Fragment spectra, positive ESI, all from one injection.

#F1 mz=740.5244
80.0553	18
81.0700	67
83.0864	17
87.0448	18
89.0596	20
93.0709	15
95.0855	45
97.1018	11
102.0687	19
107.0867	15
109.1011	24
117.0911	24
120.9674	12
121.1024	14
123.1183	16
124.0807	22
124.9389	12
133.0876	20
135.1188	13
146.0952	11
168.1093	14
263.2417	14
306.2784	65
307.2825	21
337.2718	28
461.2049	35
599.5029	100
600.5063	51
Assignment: [M+H]+ of PE 36:4, C41H74NO8P (rule-based lipid annotation). Elutes at 6.3 min.
Assigned peaks: 599.5029 C39H67O4+; 337.2718 C21H37O3+; 306.2784 C20H36NO+; 117.0911 C6H13O2+; 109.1011 C8H13+; 97.1018 C7H13+; 95.0855 C7H11+; 93.0709 C7H9+; 87.0448 C4H7O2+; 83.0864 C6H11+; 81.0700 C6H9+

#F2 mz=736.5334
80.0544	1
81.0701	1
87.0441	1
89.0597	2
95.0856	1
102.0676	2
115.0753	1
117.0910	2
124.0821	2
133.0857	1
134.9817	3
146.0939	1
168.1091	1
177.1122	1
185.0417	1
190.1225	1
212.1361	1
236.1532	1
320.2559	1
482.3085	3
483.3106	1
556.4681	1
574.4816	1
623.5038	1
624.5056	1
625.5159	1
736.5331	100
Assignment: C40H75NNaO9+; most likely C40H75NO9 as [M+Na]+. No structure assigned. (p = 0.91). Elutes at 6.3 min.
Assigned peaks: 736.5331 precursor; 625.5159 C39H70NaO4+; 624.5056 C33H70NO9+; 574.4816 C34H65NNaO4+; 556.4681 C34H63NNaO3+; 320.2559 C18H35NNaO2+; 190.1225 C12H16NO+; 185.0417 C6H10NaO5+; 146.0939 C8H13NNa+; 117.0910 C6H13O2+; 115.0753 C6H11O2+; 95.0856 C7H11+; 87.0441 C4H7O2+; 81.0701 C6H9+

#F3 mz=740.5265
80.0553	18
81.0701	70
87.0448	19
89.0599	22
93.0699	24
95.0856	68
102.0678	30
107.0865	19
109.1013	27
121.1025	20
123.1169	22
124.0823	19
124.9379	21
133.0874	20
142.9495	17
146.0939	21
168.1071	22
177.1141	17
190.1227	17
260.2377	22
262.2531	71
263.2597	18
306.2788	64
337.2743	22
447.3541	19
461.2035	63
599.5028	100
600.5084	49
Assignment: Lipid: PE 36:4 (C41H74NO8P, [M+H]+). Elutes at 6.4 min.
Assigned peaks: 599.5028 C39H67O4+; 337.2743 C21H37O3+; 306.2788 C20H36NO+; 262.2531 C18H32N+; 260.2377 C18H30N+; 190.1227 C12H16NO+; 123.1169 C9H15+; 109.1013 C8H13+; 107.0865 C8H11+; 95.0856 C7H11+; 93.0699 C7H9+; 87.0448 C4H7O2+; 81.0701 C6H9+

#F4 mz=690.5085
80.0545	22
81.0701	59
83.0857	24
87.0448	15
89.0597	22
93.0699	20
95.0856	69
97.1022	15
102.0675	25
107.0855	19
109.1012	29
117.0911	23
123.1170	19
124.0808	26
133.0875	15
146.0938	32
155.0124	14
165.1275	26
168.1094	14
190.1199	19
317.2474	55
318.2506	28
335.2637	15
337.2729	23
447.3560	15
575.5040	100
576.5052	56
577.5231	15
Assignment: Composition C37H73NO8P+; not identified further. (p = 0.96). Elutes at 6.4 min.
Assigned peaks: 337.2729 C21H37O3+; 317.2474 C21H33O2+; 165.1275 C11H17O+; 123.1170 C9H15+; 117.0911 C6H13O2+; 109.1012 C8H13+; 107.0855 C8H11+; 97.1022 C7H13+; 95.0856 C7H11+; 93.0699 C7H9+; 87.0448 C4H7O2+; 83.0857 C6H11+; 81.0701 C6H9+

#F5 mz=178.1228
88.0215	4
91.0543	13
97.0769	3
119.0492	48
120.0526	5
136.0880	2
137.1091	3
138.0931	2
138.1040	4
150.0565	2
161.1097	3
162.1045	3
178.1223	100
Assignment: Composition C11H16NO+; not identified further. (p = 0.96). Elutes at 6.5 min.
Assigned peaks: 178.1223 precursor; 119.0492 C8H7O+; 91.0543 C7H7+

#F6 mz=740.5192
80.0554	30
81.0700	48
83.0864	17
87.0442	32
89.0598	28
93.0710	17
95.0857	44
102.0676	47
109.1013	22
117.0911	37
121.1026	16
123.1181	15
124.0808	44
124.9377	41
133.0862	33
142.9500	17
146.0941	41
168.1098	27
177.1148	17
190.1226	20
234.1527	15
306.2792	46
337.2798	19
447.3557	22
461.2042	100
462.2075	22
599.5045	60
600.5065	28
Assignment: phosphatidylethanolamine; PE 36:4; C41H74NO8P; [M+H]+. Only the total of carbons and double bonds is known. Elutes at 6.5 min.
Assigned peaks: 599.5045 C39H67O4+; 306.2792 C20H36NO+; 190.1226 C12H16NO+; 117.0911 C6H13O2+; 109.1013 C8H13+; 95.0857 C7H11+; 93.0710 C7H9+; 87.0442 C4H7O2+; 83.0864 C6H11+; 81.0700 C6H9+

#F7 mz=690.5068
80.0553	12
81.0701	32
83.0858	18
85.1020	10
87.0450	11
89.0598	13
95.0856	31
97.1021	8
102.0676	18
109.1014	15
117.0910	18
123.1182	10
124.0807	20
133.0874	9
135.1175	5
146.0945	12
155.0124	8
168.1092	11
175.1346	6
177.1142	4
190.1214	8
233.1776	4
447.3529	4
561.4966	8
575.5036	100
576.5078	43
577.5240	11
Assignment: Composition C37H73NO8P+; not identified further. (p = 0.96). Elutes at 6.6 min.
Assigned peaks: 135.1175 C10H15+; 117.0910 C6H13O2+; 109.1014 C8H13+; 97.1021 C7H13+; 95.0856 C7H11+; 87.0450 C4H7O2+; 85.1020 C6H13+; 83.0858 C6H11+; 81.0701 C6H9+

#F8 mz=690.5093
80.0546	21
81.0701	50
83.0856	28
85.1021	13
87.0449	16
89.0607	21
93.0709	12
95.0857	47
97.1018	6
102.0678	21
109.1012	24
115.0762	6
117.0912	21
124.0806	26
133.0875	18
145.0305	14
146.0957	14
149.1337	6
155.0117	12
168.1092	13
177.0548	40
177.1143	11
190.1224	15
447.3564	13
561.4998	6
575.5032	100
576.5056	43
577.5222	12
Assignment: Composition C37H73NO8P+; not identified further. (p = 0.96). Elutes at 6.8 min.
Assigned peaks: 561.4998 C33H70O4P+; 190.1224 C12H16NO+; 177.0548 C10H9O3+; 117.0912 C6H13O2+; 115.0762 C6H11O2+; 109.1012 C8H13+; 97.1018 C7H13+; 95.0857 C7H11+; 93.0709 C7H9+; 87.0449 C4H7O2+; 85.1021 C6H13+; 83.0856 C6H11+; 81.0701 C6H9+

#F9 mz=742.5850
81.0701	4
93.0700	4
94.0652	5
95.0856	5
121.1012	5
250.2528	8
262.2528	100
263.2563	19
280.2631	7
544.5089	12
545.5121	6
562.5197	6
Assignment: [M+H]+ of HexCer 36:2;O3, C42H79NO9. (p = 0.97). Elutes at 6.8 min.
Assigned peaks: 562.5197 C36H68NO3+; 544.5089 C36H66NO2+; 280.2631 C18H34NO+; 262.2528 C18H32N+; 250.2528 C17H32N+; 121.1012 C9H13+; 95.0856 C7H11+; 94.0652 C6H8N+; 93.0700 C7H9+; 81.0701 C6H9+

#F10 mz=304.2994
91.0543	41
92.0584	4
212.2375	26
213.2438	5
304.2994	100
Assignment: Benzododecinium, CCCCCCCCCCCC[N+](C)(C)Cc1ccccc1 or a close isomer (C21H38N, [M]+). (p = 0.95). Elutes at 6.8 min.
Assigned peaks: 304.2994 precursor; 212.2375 C14H30N+; 91.0543 C7H7+
Ranked candidates for C21H38N [M]+: Benzododecinium, CCCCCCCCCCCC[N+](C)(C)Cc1ccccc1 95%; something else 5%

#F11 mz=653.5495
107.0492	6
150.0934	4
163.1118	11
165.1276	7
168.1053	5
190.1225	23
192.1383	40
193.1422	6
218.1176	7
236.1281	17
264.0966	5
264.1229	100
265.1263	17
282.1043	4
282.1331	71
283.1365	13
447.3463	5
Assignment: No annotation. Elutes at 6.8 min.

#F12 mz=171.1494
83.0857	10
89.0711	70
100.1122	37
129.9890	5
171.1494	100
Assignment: C9H19N2O+; most likely C9H18N2O as [M+H]+. No structure assigned. (p = 0.98). Elutes at 6.9 min.
Assigned peaks: 171.1494 precursor; 100.1122 C6H14N+; 89.0711 C3H9N2O+; 83.0857 C6H11+
Ranked candidates for C9H18N2O [M+H]+: 1-Cyclohexyl-3-ethylurea, CCNC(=O)NC1CCCCC1 24%; 2-amino-N-cyclohexylpropanamide, CC(N)C(=O)NC1CCCCC1 7%; something else 69%

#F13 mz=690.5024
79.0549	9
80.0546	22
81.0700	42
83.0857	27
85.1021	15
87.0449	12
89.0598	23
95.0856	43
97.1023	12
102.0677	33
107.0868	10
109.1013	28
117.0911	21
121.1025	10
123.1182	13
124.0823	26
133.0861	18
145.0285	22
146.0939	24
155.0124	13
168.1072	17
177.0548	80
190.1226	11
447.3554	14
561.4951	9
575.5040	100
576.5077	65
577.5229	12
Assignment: Composition C37H73NO8P+; not identified further. (p = 0.96). Elutes at 6.9 min.
Assigned peaks: 190.1226 C12H16NO+; 177.0548 C10H9O3+; 145.0285 C9H5O2+; 117.0911 C6H13O2+; 109.1013 C8H13+; 95.0856 C7H11+; 87.0449 C4H7O2+; 85.1021 C6H13+; 83.0857 C6H11+; 81.0700 C6H9+; 79.0549 C6H7+

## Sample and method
Species: Zea mays with Bacillus subtilis
Acquired on: Q-Exactive
Preparation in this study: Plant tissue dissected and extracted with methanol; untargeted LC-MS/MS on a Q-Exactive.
Extract: methanol
Treatment: Bacillus subtilis inoculation
Material: corn plant tissue
Title: Corn-Bacillus Interaction V
